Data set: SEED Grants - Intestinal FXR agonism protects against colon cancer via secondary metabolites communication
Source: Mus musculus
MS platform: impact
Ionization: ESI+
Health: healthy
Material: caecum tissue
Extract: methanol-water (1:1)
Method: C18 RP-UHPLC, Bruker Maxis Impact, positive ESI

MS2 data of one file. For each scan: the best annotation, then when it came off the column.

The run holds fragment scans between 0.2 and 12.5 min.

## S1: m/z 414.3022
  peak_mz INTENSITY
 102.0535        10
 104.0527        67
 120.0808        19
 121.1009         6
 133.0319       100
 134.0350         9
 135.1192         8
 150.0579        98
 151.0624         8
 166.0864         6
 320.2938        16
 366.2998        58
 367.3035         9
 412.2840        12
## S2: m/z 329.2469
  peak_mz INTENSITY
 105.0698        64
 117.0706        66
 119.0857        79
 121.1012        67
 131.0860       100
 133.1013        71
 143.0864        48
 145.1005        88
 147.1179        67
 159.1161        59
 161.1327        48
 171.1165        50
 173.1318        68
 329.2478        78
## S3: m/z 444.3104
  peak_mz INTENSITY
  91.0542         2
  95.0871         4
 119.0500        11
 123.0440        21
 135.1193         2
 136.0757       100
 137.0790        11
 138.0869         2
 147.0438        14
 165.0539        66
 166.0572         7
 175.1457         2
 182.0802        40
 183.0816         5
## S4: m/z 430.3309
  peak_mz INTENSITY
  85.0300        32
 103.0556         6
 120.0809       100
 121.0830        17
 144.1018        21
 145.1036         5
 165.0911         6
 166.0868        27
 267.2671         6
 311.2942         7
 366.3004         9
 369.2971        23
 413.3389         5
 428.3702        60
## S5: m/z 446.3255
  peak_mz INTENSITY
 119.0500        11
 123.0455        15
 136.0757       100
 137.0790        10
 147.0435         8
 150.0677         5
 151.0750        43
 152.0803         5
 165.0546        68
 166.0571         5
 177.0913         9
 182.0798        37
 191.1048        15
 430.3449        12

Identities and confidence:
S1 (414.3022): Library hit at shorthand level: FA 18:1 amide of methionine | C23H43NO3S | [M+H]+. Compound class: N-acyl amide. RT = 8.0 min
S2 (329.2469): The ion is C22H33O2+. Likely class: Fatty Acyls. RT = 7.8 min
S3 (444.3104): FA 18:2 amide of tyrosine, C27H41NO4, [M+H]+ (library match). Compound class: N-acyl amide. RT = 7.2 min
S4 (430.3309): The ion is C27H44NO3+. RT = 7.2 min
S5 (446.3255): The ion is C27H44NO4+. Likely class: Carboxylic acids and derivatives. RT = 7.6 min
